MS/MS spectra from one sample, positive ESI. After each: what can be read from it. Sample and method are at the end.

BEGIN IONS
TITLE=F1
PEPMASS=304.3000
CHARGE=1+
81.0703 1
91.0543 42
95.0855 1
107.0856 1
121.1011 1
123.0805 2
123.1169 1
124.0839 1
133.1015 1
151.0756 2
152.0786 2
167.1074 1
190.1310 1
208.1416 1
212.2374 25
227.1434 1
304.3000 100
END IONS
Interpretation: Benzododecinium, CCCCCCCCCCCC[N+](C)(C)Cc1ccccc1 or a close isomer (C21H38N, [M]+). Class: Benzene and substituted derivatives. Retention 586 s.
Peaks:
91.0543: C7H7+
212.2374: C14H30N+
304.3000: C21H38N+ precursor
Chance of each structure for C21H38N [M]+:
94% Benzododecinium, CCCCCCCCCCCC[N+](C)(C)Cc1ccccc1
6% not listed

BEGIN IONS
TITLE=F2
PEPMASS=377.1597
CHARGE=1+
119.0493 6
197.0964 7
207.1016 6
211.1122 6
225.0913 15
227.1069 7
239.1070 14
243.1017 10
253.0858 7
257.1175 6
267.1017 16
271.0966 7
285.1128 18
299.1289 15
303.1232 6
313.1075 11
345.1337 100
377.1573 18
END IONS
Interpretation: The ion is C20H25O7+. Retention 555 s.
Peaks:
119.0493: C8H7O+
197.0964: C14H13O+
207.1016: C12H15O3+
211.1122: C15H15O+
225.0913: C15H13O2+
227.1069: C15H15O2+
239.1070: C16H15O2+
243.1017: C15H15O3+
257.1175: C16H17O3+
267.1017: C17H15O3+
271.0966: C16H15O4+
285.1128: C17H17O4+
299.1289: C18H19O4+
303.1232: C17H19O5+
313.1075: C18H17O5+
345.1337: C19H21O6+
377.1573: C20H25O7+ precursor

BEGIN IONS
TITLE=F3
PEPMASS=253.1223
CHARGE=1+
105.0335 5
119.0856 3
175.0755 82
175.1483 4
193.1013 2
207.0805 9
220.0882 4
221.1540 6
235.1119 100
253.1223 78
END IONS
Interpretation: C17H17O2+; most likely C17H16O2 as [M+H]+. No structure assigned. Retention 582 s.
Peaks:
105.0335: C7H5O+
175.0755: C11H11O2+
207.0805: C15H11O+
235.1119: C17H15O+
253.1223: C17H17O2+ precursor

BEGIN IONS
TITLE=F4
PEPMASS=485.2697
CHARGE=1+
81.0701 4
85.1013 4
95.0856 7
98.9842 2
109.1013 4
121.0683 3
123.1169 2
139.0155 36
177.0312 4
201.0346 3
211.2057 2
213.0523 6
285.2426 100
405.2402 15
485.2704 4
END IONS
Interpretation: Unassigned. Retention 570 s.

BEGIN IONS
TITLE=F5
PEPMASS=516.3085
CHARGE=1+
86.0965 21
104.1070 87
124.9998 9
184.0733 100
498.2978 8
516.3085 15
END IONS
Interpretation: Fragments are those of a lysophosphatidylcholine. Mass fits LPC 18:4, C26H46NO7P, as [M+H]+. The chain is known only by its carbons and double bonds. Retention 560 s.
Peaks:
86.0965: C5H12N+
104.1070: C5H14NO+
124.9998: C2H6O4P+
184.0733: C5H15NO4P+
498.2978: C26H45NO6P+
516.3085: C26H47NO7P+ precursor

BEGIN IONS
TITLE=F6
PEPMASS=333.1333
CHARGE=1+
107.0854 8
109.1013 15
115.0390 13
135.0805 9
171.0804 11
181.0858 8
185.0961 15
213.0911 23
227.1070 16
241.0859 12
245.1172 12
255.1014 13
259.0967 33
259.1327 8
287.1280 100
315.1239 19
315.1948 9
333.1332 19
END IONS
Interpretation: C18H21O6+; most likely C18H20O6 as [M+H]+. No structure assigned. Retention 564 s.
Peaks:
107.0854: C8H11+
109.1013: C8H13+
115.0390: C5H7O3+
135.0805: C9H11O+
171.0804: C12H11O+
181.0858: C10H13O3+
185.0961: C13H13O+
213.0911: C14H13O2+
227.1070: C15H15O2+
241.0859: C15H13O3+
245.1172: C15H17O3+
255.1014: C16H15O3+
259.0967: C15H15O4+
259.1327: C16H19O3+
287.1280: C17H19O4+
333.1332: C18H21O6+ precursor

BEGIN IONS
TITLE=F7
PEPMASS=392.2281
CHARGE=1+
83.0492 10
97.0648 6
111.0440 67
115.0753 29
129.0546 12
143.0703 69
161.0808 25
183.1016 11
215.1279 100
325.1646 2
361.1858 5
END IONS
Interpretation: C18H34NO8+; most likely C18H30O8 as [M+NH4]+. No structure assigned. Retention 561 s.
Peaks:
83.0492: C5H7O+
97.0648: C6H9O+
111.0440: C6H7O2+
115.0753: C6H11O2+
129.0546: C6H9O3+
143.0703: C7H11O3+
161.0808: C7H13O4+
183.1016: C10H15O3+
215.1279: C11H19O4+
361.1858: C17H29O8+
Chance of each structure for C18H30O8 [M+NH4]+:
31% COC(=O)CCCCC(=O)OCCCCOC(=O)CCCCC(=O)OC
69% not listed

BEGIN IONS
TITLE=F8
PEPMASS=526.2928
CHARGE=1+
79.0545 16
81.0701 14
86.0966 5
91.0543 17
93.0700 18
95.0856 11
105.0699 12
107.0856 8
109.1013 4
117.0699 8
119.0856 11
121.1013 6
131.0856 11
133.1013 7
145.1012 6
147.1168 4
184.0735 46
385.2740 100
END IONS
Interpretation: The ion is C27H45NO7P+. Class: Glycerophospholipids. Retention 585 s.
Peaks:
79.0545: C6H7+
81.0701: C6H9+
86.0966: C5H12N+
91.0543: C7H7+
93.0700: C7H9+
95.0856: C7H11+
105.0699: C8H9+
107.0856: C8H11+
117.0699: C9H9+
119.0856: C9H11+
121.1013: C9H13+
131.0856: C10H11+
133.1013: C10H13+
145.1012: C11H13+
147.1168: C11H15+
184.0735: C5H15NO4P+
385.2740: C25H37O3+

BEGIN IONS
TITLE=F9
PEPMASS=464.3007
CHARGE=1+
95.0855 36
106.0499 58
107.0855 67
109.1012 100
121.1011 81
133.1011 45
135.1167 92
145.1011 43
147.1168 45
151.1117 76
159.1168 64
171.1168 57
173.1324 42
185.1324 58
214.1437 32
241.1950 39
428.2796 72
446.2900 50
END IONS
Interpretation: The ion is C26H42NO6+. Retention 563 s.
Peaks:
95.0855: C7H11+
106.0499: C3H8NO3+
107.0855: C8H11+
109.1012: C8H13+
121.1011: C9H13+
133.1011: C10H13+
135.1167: C10H15+
145.1011: C11H13+
147.1168: C11H15+
151.1117: C10H15O+
159.1168: C12H15+
171.1168: C13H15+
173.1324: C13H17+
185.1324: C14H17+
214.1437: C11H20NO3+
241.1950: C18H25+
428.2796: C26H38NO4+
446.2900: C26H40NO5+

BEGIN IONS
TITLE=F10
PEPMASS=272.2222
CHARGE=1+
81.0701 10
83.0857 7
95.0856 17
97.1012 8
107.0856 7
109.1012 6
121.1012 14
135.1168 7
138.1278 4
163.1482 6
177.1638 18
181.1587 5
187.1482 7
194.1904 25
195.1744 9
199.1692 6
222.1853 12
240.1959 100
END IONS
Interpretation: The ion is C15H30NO3+. Retention 569 s.
Peaks:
81.0701: C6H9+
83.0857: C6H11+
95.0856: C7H11+
97.1012: C7H13+
107.0856: C8H11+
109.1012: C8H13+
121.1012: C9H13+
135.1168: C10H15+
138.1278: C9H16N+
163.1482: C12H19+
177.1638: C13H21+
181.1587: C12H21O+
187.1482: C14H19+
194.1904: C13H24N+
195.1744: C13H23O+
199.1692: C12H23O2+
222.1853: C14H24NO+
240.1959: C14H26NO2+

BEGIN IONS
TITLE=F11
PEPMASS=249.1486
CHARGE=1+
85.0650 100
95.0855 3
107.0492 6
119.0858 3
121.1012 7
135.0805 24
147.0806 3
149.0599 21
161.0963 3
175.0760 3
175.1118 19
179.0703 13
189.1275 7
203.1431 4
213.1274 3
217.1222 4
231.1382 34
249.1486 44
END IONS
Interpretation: C15H21O3+; most likely C15H20O3 as [M+H]+. No structure assigned. Retention 580 s.
Peaks:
85.0650: C5H9O+
107.0492: C7H7O+
121.1012: C9H13+
135.0805: C9H11O+
149.0599: C9H9O2+
175.1118: C12H15O+
179.0703: C10H11O3+
189.1275: C13H17O+
231.1382: C15H19O2+
249.1486: C15H21O3+ precursor

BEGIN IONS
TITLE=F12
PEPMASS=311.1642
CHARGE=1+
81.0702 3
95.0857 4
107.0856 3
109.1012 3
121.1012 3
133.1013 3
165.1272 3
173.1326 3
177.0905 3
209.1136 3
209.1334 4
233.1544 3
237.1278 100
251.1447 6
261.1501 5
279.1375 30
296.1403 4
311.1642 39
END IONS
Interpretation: The ion is C20H23O3+. Retention 572 s.
Peaks:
95.0857: C7H11+
237.1278: C17H17O+
279.1375: C19H19O2+
311.1642: C20H23O3+ precursor

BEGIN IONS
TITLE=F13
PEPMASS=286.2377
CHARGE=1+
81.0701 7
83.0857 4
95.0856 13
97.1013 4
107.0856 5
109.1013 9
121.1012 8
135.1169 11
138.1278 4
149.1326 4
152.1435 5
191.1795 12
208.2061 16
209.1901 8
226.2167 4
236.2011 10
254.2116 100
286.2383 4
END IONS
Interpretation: The ion is C16H32NO3+. Retention 590 s.
Peaks:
81.0701: C6H9+
83.0857: C6H11+
95.0856: C7H11+
107.0856: C8H11+
109.1013: C8H13+
121.1012: C9H13+
135.1169: C10H15+
138.1278: C9H16N+
149.1326: C11H17+
152.1435: C10H18N+
191.1795: C14H23+
208.2061: C14H26N+
209.1901: C14H25O+
236.2011: C15H26NO+
254.2116: C15H28NO2+
286.2383: C16H32NO3+ precursor

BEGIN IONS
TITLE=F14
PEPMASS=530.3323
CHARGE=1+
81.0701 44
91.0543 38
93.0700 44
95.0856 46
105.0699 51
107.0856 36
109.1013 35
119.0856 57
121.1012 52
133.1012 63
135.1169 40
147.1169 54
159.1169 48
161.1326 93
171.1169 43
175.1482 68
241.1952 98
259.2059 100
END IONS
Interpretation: C27H48NO9+; most likely C27H44O9 as [M+NH4]+. No structure assigned. Retention 578 s.
Peaks:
81.0701: C6H9+
91.0543: C7H7+
93.0700: C7H9+
95.0856: C7H11+
105.0699: C8H9+
107.0856: C8H11+
109.1013: C8H13+
119.0856: C9H11+
121.1012: C9H13+
133.1012: C10H13+
135.1169: C10H15+
147.1169: C11H15+
159.1169: C12H15+
161.1326: C12H17+
171.1169: C13H15+
175.1482: C13H19+
241.1952: C18H25+
259.2059: C18H27O+

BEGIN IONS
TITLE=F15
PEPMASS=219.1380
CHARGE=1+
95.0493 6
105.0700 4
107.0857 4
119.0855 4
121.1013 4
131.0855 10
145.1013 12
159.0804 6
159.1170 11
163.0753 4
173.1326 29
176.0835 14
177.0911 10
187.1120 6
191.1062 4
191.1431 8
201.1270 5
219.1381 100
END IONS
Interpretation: The ion is C14H19O2+. Retention 571 s.
Peaks:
95.0493: C6H7O+
105.0700: C8H9+
107.0857: C8H11+
119.0855: C9H11+
121.1013: C9H13+
131.0855: C10H11+
145.1013: C11H13+
159.0804: C11H11O+
159.1170: C12H15+
163.0753: C10H11O2+
173.1326: C13H17+
176.0835: C11H12O2+•
177.0911: C11H13O2+
187.1120: C13H15O+
191.1062: C12H15O2+
191.1431: C13H19O+
201.1270: C14H17O+
219.1381: C14H19O2+ precursor

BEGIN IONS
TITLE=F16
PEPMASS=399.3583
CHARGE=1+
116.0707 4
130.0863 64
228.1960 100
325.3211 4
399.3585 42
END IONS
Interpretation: C23H47N2O3+; most likely C23H46N2O3 as [M+H]+. No structure assigned. Class: Carboxylic acids and derivatives. Retention 578 s.
Peaks:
130.0863: C6H12NO2+
228.1960: C13H26NO2+
399.3585: C23H47N2O3+ precursor

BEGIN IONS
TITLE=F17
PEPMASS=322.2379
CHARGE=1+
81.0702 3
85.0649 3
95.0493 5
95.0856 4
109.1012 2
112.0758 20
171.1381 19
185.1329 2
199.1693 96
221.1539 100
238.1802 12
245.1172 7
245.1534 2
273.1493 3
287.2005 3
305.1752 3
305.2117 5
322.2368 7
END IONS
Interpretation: Tentative composition C19H32NO3+. Retention 585 s.
Peaks:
95.0493: C6H7O+
171.1381: C10H19O2+
199.1693: C12H23O2+
221.1539: C14H21O2+
238.1802: C14H24NO2+
305.2117: C19H29O3+
322.2368: C19H32NO3+ precursor

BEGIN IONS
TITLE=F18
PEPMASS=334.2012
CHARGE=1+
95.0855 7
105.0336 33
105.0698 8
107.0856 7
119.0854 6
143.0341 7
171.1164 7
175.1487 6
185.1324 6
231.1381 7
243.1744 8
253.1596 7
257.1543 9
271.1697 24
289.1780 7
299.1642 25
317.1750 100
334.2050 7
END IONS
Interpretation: C19H28NO4+; most likely C19H24O4 as [M+NH4]+. No structure assigned. Retention 566 s.
Peaks:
95.0855: C7H11+
105.0336: C7H5O+
105.0698: C8H9+
107.0856: C8H11+
119.0854: C9H11+
143.0341: C6H7O4+
171.1164: C13H15+
175.1487: C13H19+
185.1324: C14H17+
231.1381: C15H19O2+
243.1744: C17H23O+
253.1596: C18H21O+
257.1543: C17H21O2+
271.1697: C18H23O2+
299.1642: C19H23O3+
317.1750: C19H25O4+
334.2050: C19H28NO4+ precursor

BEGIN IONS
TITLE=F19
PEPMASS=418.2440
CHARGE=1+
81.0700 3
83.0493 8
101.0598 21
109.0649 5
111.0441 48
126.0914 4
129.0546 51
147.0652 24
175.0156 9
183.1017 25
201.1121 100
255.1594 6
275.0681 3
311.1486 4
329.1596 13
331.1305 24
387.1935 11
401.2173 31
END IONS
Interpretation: The ion is C20H36NO8+. Retention 565 s.
Peaks:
83.0493: C5H7O+
101.0598: C5H9O2+
109.0649: C7H9O+
111.0441: C6H7O2+
129.0546: C6H9O3+
147.0652: C6H11O4+
183.1017: C10H15O3+
201.1121: C10H17O4+
255.1594: C14H23O4+
329.1596: C16H25O7+
401.2173: C20H33O8+

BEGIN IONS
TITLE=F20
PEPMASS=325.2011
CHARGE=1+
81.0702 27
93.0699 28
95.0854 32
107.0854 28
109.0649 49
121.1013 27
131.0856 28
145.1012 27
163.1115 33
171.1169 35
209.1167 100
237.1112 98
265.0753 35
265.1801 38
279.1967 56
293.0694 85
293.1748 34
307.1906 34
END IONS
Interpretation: The ion is C18H29O5+. Retention 580 s.
Peaks:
81.0702: C6H9+
93.0699: C7H9+
95.0854: C7H11+
107.0854: C8H11+
109.0649: C7H9O+
121.1013: C9H13+
131.0856: C10H11+
145.1012: C11H13+
163.1115: C11H15O+
171.1169: C13H15+
209.1167: C12H17O3+
265.1801: C16H25O3+
293.1748: C17H25O4+
307.1906: C18H27O4+
Chance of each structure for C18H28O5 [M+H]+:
8% C=C(C)OC1OC2OC3(C)CCC4C(C)CCC(C1C)C24OO3
6% CC(=O)CC1OC2OC3(C)CCC4C(C)CCC(C1C)C24OO3
6% CC(C)C1C(=O)OC2OC3(C)CCC4C(C)CCC1(C)C24OO3
5% CC1CCC2C(C)C(CCC=O)OC3OC4(C)CCC1C32OO4
3% CC(C)CC1C(=O)OC2OC3(C)CCC4C(C)CCC1C24OO3
72% not listed

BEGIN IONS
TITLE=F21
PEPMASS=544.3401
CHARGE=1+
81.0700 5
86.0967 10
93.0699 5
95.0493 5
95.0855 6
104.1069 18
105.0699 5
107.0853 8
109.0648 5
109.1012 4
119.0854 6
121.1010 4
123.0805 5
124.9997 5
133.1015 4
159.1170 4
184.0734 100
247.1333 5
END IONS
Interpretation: LPC 20:4, C28H50NO7P, [M+H]+; lysophosphatidylcholine by its class-specific fragments. Retention 588 s.
Peaks:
81.0700: C6H9+
86.0967: C5H12N+
93.0699: C7H9+
95.0493: C6H7O+
95.0855: C7H11+
104.1069: C5H14NO+
105.0699: C8H9+
107.0853: C8H11+
109.0648: C7H9O+
109.1012: C8H13+
119.0854: C9H11+
121.1010: C9H13+
123.0805: C8H11O+
124.9997: C2H6O4P+
133.1015: C10H13+
159.1170: C12H15+
184.0734: C5H15NO4P+
247.1333: C15H19O3+

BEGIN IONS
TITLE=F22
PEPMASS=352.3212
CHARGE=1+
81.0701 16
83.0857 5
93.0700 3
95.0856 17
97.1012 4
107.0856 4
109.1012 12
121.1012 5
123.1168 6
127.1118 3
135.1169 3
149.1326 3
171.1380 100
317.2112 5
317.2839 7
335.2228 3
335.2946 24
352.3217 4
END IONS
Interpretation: The ion is C22H42NO2+. Retention 583 s.
Peaks:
81.0701: C6H9+
83.0857: C6H11+
95.0856: C7H11+
109.1012: C8H13+
121.1012: C9H13+
123.1168: C9H15+
171.1380: C10H19O2+
317.2839: C22H37O+
335.2946: C22H39O2+
352.3217: C22H42NO2+ precursor

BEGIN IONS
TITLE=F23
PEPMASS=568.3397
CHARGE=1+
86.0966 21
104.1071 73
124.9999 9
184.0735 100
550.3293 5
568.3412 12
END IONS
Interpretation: [M+H]+ of LPC 22:6, C30H50NO7P (rule-based lipid annotation). Retention 591 s.
Peaks:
86.0966: C5H12N+
104.1071: C5H14NO+
124.9999: C2H6O4P+
184.0735: C5H15NO4P+
550.3293: C30H49NO6P+
568.3412: C30H51NO7P+ precursor

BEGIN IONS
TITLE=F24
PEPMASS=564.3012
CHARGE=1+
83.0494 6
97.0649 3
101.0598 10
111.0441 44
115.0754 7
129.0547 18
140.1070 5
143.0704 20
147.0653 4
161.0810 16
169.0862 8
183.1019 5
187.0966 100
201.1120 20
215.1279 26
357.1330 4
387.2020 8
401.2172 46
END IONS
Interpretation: C26H46NO12+; most likely C26H42O12 as [M+NH4]+. No structure assigned. Class: Carboxylic acids and derivatives. Retention 567 s.
Peaks:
83.0494: C5H7O+
101.0598: C5H9O2+
111.0441: C6H7O2+
115.0754: C6H11O2+
129.0547: C6H9O3+
143.0704: C7H11O3+
161.0810: C7H13O4+
169.0862: C9H13O3+
183.1019: C10H15O3+
187.0966: C9H15O4+
201.1120: C10H17O4+
215.1279: C11H19O4+
387.2020: C19H31O8+
401.2172: C20H33O8+

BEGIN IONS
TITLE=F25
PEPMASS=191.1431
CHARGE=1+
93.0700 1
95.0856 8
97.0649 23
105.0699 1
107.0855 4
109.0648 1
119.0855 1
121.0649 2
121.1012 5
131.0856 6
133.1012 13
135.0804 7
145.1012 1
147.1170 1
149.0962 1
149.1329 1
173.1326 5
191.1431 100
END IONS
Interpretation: The ion is C13H19O+. Retention 559 s.
Peaks:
95.0856: C7H11+
97.0649: C6H9O+
105.0699: C8H9+
107.0855: C8H11+
109.0648: C7H9O+
119.0855: C9H11+
121.0649: C8H9O+
121.1012: C9H13+
131.0856: C10H11+
133.1012: C10H13+
135.0804: C9H11O+
145.1012: C11H13+
147.1170: C11H15+
149.1329: C11H17+
173.1326: C13H17+
191.1431: C13H19O+ precursor

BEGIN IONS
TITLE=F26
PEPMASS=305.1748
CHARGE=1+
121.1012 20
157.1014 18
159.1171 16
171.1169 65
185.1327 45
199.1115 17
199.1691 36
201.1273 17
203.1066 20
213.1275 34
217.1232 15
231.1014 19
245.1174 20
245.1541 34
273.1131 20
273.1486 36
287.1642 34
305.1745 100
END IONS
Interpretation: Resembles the [M+H]+ spectrum of parthenolide (C=C1C(=O)OC2C1CCC(C)=CCCC1(C)OC21, m/z 249.1485); the precursor differs by +C3H4O. Ion C18H25O4+, neutral C18H24O4. The formula is firmer than the structure. Retention 562 s.
Peaks:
121.1012: C9H13+
157.1014: C12H13+
159.1171: C12H15+
171.1169: C13H15+
185.1327: C14H17+
199.1115: C14H15O+
201.1273: C14H17O+
203.1066: C13H15O2+
213.1275: C15H17O+
217.1232: C14H17O2+
231.1014: C14H15O3+
245.1174: C15H17O3+
245.1541: C16H21O2+
287.1642: C18H23O3+
305.1745: C18H25O4+ precursor

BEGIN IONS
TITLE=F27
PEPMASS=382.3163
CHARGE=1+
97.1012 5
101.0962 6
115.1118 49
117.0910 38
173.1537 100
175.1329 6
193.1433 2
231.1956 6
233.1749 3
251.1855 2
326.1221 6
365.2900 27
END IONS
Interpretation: C19H44NO6+; most likely C19H40O6 as [M+NH4]+. No structure assigned. Class: Organooxygen compounds. Retention 575 s.
Peaks:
97.1012: C7H13+
101.0962: C6H13O+
115.1118: C7H15O+
117.0910: C6H13O2+
173.1537: C10H21O2+
175.1329: C9H19O3+
365.2900: C19H41O6+
Chance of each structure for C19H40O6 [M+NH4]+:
47% 5,8,11,14-tetramethyl-4,7,10,13,16-pentaoxaicosan-2-ol, CCCCOCC(C)OCC(C)OCC(C)OCC(C)OCC(C)O
11% CCCCOC(C)COC(C)COC(C)COC(C)COC(C)CO
9% CC(C)COC(C)COC(C)COC(C)COC(C)COC(C)CO
33% not listed

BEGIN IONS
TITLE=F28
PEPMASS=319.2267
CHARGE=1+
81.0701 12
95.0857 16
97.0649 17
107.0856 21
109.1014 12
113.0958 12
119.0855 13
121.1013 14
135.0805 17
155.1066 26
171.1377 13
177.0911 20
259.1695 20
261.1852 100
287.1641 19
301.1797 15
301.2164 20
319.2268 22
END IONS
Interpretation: The ion is C20H31O3+. Retention 591 s.
Peaks:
81.0701: C6H9+
95.0857: C7H11+
97.0649: C6H9O+
107.0856: C8H11+
109.1014: C8H13+
113.0958: C7H13O+
119.0855: C9H11+
121.1013: C9H13+
135.0805: C9H11O+
155.1066: C9H15O2+
171.1377: C10H19O2+
177.0911: C11H13O2+
259.1695: C17H23O2+
261.1852: C17H25O2+
301.2164: C20H29O2+
319.2268: C20H31O3+ precursor

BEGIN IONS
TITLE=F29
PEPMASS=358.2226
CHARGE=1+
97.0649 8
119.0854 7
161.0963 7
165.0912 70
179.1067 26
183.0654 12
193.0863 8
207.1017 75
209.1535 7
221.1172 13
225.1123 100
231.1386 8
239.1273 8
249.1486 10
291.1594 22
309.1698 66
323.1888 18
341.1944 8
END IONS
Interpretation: C18H32NO6+; most likely C18H28O6 as [M+NH4]+. No structure assigned. Retention 556 s.
Peaks:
97.0649: C6H9O+
119.0854: C9H11+
161.0963: C11H13O+
165.0912: C10H13O2+
179.1067: C11H15O2+
183.0654: C9H11O4+
193.0863: C11H13O3+
209.1535: C13H21O2+
225.1123: C12H17O4+
231.1386: C15H19O2+
239.1273: C13H19O4+
249.1486: C15H21O3+
291.1594: C17H23O4+
309.1698: C17H25O5+

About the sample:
Source given for the study: Ocean Environmental Samples
Acquired on: Q Exactive
This injection: method: Q Exactive LC-MS
Dataset: 220420 PlumesBlooms EnvMetabOrbi
Keywords: Ocean
Repository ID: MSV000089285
